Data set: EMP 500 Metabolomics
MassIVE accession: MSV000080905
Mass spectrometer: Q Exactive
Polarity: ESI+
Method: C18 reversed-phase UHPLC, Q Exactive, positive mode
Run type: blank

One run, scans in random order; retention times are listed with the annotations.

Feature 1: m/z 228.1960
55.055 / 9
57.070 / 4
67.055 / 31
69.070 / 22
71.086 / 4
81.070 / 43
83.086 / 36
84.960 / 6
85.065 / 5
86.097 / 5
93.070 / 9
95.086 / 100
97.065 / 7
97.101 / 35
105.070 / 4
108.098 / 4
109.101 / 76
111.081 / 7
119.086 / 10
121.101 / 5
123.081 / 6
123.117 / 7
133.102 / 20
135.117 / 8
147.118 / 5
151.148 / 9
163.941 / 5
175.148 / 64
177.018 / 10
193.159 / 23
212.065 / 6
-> Ion formula C13H26NO2+; adduct and structure open. Observed at 1.7 min.
Fragment ions: m/z 193.159 C13H21O+ loss of H2O + NH3; m/z 175.148 C13H19+ loss of 2 H2O + NH3; m/z 151.148 C11H19+ loss of C2H7NO2; m/z 147.118 C11H15+ loss of C2H11NO2; m/z 135.117 C10H15+ loss of C3H11NO2; m/z 133.102 C10H13+ loss of C3H13NO2; m/z 123.117 C9H15+; m/z 123.081 C8H11O+; m/z 121.101 C9H13+; m/z 119.086 C9H11+; m/z 111.081 C7H11O+; m/z 109.101 C8H13+; m/z 105.070 C8H9+; m/z 97.101 C7H13+; m/z 97.065 C6H9O+; m/z 95.086 C7H11+; m/z 93.070 C7H9+; m/z 86.097 C5H12N+; m/z 85.065 C5H9O+; m/z 83.086 C6H11+; m/z 81.070 C6H9+; m/z 71.086 C5H11+; m/z 69.070 C5H9+; m/z 67.055 C5H7+; m/z 57.070 C4H9+; m/z 55.055 C4H7+

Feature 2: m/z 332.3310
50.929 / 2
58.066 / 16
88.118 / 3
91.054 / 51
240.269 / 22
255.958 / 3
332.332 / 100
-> Ion formula C23H42N+; adduct and structure open. Observed at 1.9 min.
Fragment ions: m/z 332.332 C23H42N+ precursor; m/z 240.269 C16H34N+ loss of C7H8; m/z 91.054 C7H7+; m/z 58.066 C3H8N+

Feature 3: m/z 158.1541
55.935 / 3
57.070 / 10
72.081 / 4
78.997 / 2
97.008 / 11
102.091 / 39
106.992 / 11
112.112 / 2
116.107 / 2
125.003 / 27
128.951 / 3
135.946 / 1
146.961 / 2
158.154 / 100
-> Ion formula C9H20NO+; adduct and structure open. Observed at 1.7 min.
Fragment ions: m/z 158.154 C9H20NO+ precursor; m/z 116.107 C6H14NO+ loss of C3H6; m/z 112.112 C7H14N+ loss of C2H6O; m/z 102.091 C5H12NO+ loss of C4H8; m/z 72.081 C4H10N+ loss of C5H10O; m/z 57.070 C4H9+

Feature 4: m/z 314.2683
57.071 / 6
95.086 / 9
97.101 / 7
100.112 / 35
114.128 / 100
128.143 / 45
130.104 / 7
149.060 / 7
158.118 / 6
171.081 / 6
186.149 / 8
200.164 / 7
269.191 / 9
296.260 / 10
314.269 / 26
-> Ion formula C18H36NO3+; adduct and structure open. Observed at 1.6 min.
Fragment ions: m/z 314.269 C18H36NO3+ precursor; m/z 296.260 C18H34NO2+ loss of H2O; m/z 200.164 C11H22NO2+; m/z 186.149 C10H20NO2+; m/z 158.118 C8H16NO2+; m/z 128.143 C8H18N+; m/z 114.128 C7H16N+; m/z 100.112 C6H14N+; m/z 97.101 C7H13+; m/z 95.086 C7H11+; m/z 57.071 C4H9+

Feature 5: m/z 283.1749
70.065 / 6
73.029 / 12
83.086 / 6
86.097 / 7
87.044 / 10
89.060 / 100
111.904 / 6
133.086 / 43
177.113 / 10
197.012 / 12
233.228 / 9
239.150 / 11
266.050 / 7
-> Level 3: C12H26O7 | [M+H]+ | Hexaethylene glycol or isomer | OCCOCCOCCOCCOCCOCCO. Observed at 1.2 min.
Fragment ions: m/z 177.113 C8H17O4+; m/z 133.086 C6H13O3+; m/z 89.060 C4H9O2+; m/z 87.044 C4H7O2+

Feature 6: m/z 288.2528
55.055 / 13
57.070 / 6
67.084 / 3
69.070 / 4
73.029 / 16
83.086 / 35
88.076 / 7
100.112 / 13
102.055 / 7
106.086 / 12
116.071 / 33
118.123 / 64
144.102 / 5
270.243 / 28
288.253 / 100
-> C16H34NO3+; most likely C16H33NO3 as [M+H]+. No structure assigned. Observed at 1.8 min.
Fragment ions: m/z 288.253 C16H34NO3+ precursor; m/z 270.243 C16H32NO2+ loss of H2O; m/z 144.102 C7H14NO2+; m/z 118.123 C6H16NO+; m/z 116.071 C5H10NO2+; m/z 106.086 C4H12NO2+; m/z 102.055 C4H8NO2+; m/z 100.112 C6H14N+; m/z 88.076 C4H10NO+; m/z 83.086 C6H11+; m/z 73.029 C3H5O2+; m/z 69.070 C5H9+; m/z 57.070 C4H9+; m/z 55.055 C4H7+

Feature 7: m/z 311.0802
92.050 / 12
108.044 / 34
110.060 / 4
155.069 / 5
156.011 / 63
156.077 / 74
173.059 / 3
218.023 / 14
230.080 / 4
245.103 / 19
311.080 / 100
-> [M+H]+, C12H14N4O4S, c1c(NS(=O)(=O)c2ccc(N)cc2)nc(OC)nc1OC, Sulfadimethoxine [level 2]. Observed at 1.4 min.
Fragment ions: m/z 311.080 C12H15N4O4S+ precursor; m/z 245.103 C12H13N4O2+ loss of H2O2S; m/z 218.023 C6H8N3O4S+ (*S(=O)(=O)Nc1cc(OC)nc(OC)n1); m/z 156.077 C6H10N3O2+ (*Nc1cc(OC)nc(OC)n1); m/z 156.011 C6H6NO2S+ (*S(=O)(=O)c1ccc(N)cc1); m/z 110.060 C6H8NO+; m/z 108.044 C6H6NO+; m/z 92.050 C6H6N+ (*c1ccc(N)cc1)

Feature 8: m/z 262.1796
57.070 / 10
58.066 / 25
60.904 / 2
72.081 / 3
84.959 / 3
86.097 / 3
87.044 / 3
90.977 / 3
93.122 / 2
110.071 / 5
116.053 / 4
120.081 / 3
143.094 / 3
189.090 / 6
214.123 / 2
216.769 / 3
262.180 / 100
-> C16H24NO2+; most likely C16H23NO2 as [M+H]+. No structure assigned. Observed at 1.3 min.
Fragment ions: m/z 262.180 C16H24NO2+ precursor; m/z 214.123 C14H16NO+ loss of C2H8O; m/z 189.090 C12H13O2+ loss of C4H11N; m/z 120.081 C8H10N+; m/z 87.044 C4H7O2+; m/z 86.097 C5H12N+; m/z 72.081 C4H10N+; m/z 58.066 C3H8N+; m/z 57.070 C4H9+

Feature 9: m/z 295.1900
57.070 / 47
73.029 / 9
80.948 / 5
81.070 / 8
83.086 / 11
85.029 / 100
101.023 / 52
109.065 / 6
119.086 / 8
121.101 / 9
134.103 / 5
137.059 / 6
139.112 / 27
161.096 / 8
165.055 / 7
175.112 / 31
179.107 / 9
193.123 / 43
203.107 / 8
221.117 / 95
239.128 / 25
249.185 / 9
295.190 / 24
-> C17H27O4+; most likely C17H26O4 as [M+H]+. No structure assigned. Observed at 1.9 min.
Fragment ions: m/z 295.190 C17H27O4+ precursor; m/z 249.185 C16H25O2+ loss of CH2O2; m/z 239.128 C13H19O4+ loss of C4H8; m/z 221.117 C13H17O3+ loss of C4H10O; m/z 193.123 C12H17O2+; m/z 179.107 C11H15O2+; m/z 175.112 C12H15O+; m/z 165.055 C9H9O3+; m/z 161.096 C11H13O+; m/z 139.112 C9H15O+; m/z 137.059 C8H9O2+; m/z 121.101 C9H13+; m/z 119.086 C9H11+; m/z 109.065 C7H9O+; m/z 101.023 C4H5O3+; m/z 85.029 C4H5O2+; m/z 83.086 C6H11+; m/z 81.070 C6H9+; m/z 73.029 C3H5O2+; m/z 57.070 C4H9+

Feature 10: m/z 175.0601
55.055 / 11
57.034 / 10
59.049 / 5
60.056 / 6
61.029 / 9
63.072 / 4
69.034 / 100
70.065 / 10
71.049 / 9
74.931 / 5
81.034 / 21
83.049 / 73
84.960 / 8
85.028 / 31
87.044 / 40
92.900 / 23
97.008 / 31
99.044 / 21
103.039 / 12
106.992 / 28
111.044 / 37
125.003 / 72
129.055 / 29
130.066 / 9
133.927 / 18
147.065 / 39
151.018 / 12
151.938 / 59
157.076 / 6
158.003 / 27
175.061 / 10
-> Ion formula C7H11O5+; adduct and structure open. Observed at 1.5 min.
Ranked candidates: 0.15 O=COC1COC2C(O)COC12 as [M+H]+; 0.06 O=COC(CO)C1OCC(O)C1O as [M+H-H2O]+; 0.03 [2-(3,4-dihydroxyoxolan-2-yl)-2-hydroxyethyl] formate, O=COCC(O)C1OCC(O)C1O as [M+H-H2O]+; 0.76 other
Fragment ions: m/z 175.061 C7H11O5+ precursor; m/z 147.065 C6H11O4+ loss of CO; m/z 129.055 C6H9O3+ loss of CH2O2; m/z 111.044 C6H7O2+ loss of CH2O2 + H2O; m/z 103.039 C4H7O3+ loss of C3H4O2; m/z 99.044 C5H7O2+ loss of C2H4O3; m/z 87.044 C4H7O2+ loss of C3H4O3; m/z 85.028 C4H5O2+ loss of C3H6O3; m/z 83.049 C5H7O+ loss of C2H4O4; m/z 81.034 C5H5O+ loss of C2H6O4; m/z 71.049 C4H7O+; m/z 69.034 C4H5O+; m/z 61.029 C2H5O2+; m/z 59.049 C3H7O+; m/z 57.034 C3H5O+; m/z 55.055 C4H7+

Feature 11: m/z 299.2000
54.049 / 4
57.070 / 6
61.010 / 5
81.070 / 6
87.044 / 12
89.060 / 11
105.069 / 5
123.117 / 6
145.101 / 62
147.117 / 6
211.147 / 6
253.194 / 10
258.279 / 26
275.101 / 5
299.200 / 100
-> Ion formula C20H27O2+; adduct and structure open. Observed at 1.9 min.
Ranked candidates: 0.30 CC(C)(O)c1ccc2c(c1)CCC1C(C)(C(=O)O)CCCC21C as [M+H-H2O]+; 0.06 C=CCc1ccc2c(c1)CCC1C(C)(C(=O)O)CCCC21C as [M+H]+; 0.64 other
Fragment ions: m/z 299.200 C20H27O2+ precursor; m/z 253.194 C19H25+ loss of CH2O2; m/z 147.117 C11H15+; m/z 145.101 C11H13+; m/z 123.117 C9H15+; m/z 105.069 C8H9+; m/z 87.044 C4H7O2+; m/z 81.070 C6H9+; m/z 57.070 C4H9+

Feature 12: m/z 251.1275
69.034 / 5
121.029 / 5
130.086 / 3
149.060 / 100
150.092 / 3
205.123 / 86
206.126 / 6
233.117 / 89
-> C14H19O4+; most likely C14H18O4 as [M+H]+. No structure assigned. Observed at 1.7 min.
Ranked candidates for C14H18O4 [M+H]+: 0.22 5-(4-ethoxyphenyl)-3-methyl-5-oxopentanoic acid, CCOc1ccc(C(=O)CC(C)CC(=O)O)cc1; 0.17 6-(4-ethoxyphenyl)-6-oxohexanoic acid, CCOc1ccc(C(=O)CCCCC(=O)O)cc1; 0.61 other
Fragment ions: m/z 233.117 C14H17O3+ loss of H2O; m/z 205.123 C13H17O2+ loss of CH2O2; m/z 149.060 C9H9O2+; m/z 121.029 C7H5O2+; m/z 69.034 C4H5O+

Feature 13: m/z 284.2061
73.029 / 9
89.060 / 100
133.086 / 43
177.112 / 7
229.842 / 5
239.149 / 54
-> C12H30NO6+; most likely C12H26O6 as [M+NH4]+. No structure assigned. Observed at 0.8 min.
Ranked candidates for C12H26O6 [M+NH4]+: 0.33 3,6,9,12,15-Pentaoxaheptadecan-1-ol, CCOCCOCCOCCOCCOCCO; 0.67 other
Fragment ions: m/z 239.149 C10H23O6+ loss of C2H7N; m/z 133.086 C6H13O3+; m/z 89.060 C4H9O2+; m/z 73.029 C3H5O2+

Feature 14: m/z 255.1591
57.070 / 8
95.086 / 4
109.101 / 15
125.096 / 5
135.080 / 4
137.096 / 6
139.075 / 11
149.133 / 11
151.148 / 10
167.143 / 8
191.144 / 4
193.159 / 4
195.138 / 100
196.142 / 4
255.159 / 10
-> Ion formula C14H23O4+; adduct and structure open. Observed at 1.8 min.
Fragment ions: m/z 255.159 C14H23O4+ precursor; m/z 195.138 C12H19O2+ loss of C2H4O2; m/z 193.159 C13H21O+ loss of CH2O3; m/z 167.143 C11H19O+ loss of C3H4O3; m/z 151.148 C11H19+; m/z 149.133 C11H17+; m/z 139.075 C8H11O2+; m/z 137.096 C9H13O+; m/z 125.096 C8H13O+; m/z 109.101 C8H13+; m/z 95.086 C7H11+; m/z 57.070 C4H9+

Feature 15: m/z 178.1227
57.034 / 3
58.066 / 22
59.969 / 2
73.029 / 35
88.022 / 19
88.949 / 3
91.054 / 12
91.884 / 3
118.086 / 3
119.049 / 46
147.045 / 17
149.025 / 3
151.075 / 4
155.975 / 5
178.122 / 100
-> Ion formula C11H16NO+; adduct and structure open. Observed at 1.9 min.
Ranked candidates for C11H16NO [M]+: 0.22 trimethyl(phenacyl)azanium, C[N+](C)(C)CC(=O)c1ccccc1; 0.14 (2-formylphenyl)methyl-trimethylazanium, C[N+](C)(C)Cc1ccccc1C=O; 0.10 (3-formylphenyl)methyl-trimethylazanium, C[N+](C)(C)Cc1cccc(C=O)c1; 0.03 (4-formylphenyl)methyl-trimethylazanium, C[N+](C)(C)Cc1ccc(C=O)cc1; 0.51 other
Fragment ions: m/z 178.122 C11H16NO+ precursor; m/z 119.049 C8H7O+ loss of C3H9N; m/z 91.054 C7H7+ loss of C4H9NO; m/z 58.066 C3H8N+; m/z 57.034 C3H5O+

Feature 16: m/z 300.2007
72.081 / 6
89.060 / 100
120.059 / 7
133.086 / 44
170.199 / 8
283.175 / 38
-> [M+NH4]+ of C12H26O7: Hexaethylene glycol, OCCOCCOCCOCCOCCOCCO. Observed at 0.9 min.
Ranked candidates for C12H26O7 [M+NH4]+: 0.92 Hexaethylene glycol, OCCOCCOCCOCCOCCOCCO; 0.08 other
Fragment ions: m/z 283.175 C12H27O7+ loss of NH3; m/z 133.086 C6H13O3+ (*CCOCCOCCO); m/z 89.060 C4H9O2+ (*CCOCCO)

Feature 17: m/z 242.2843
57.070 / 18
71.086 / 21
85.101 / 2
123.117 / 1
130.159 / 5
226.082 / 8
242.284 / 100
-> Ion formula C16H36N+; adduct and structure open. Observed at 1.9 min.
Fragment ions: m/z 242.284 C16H36N+ precursor; m/z 130.159 C8H20N+; m/z 85.101 C6H13+; m/z 71.086 C5H11+; m/z 57.070 C4H9+
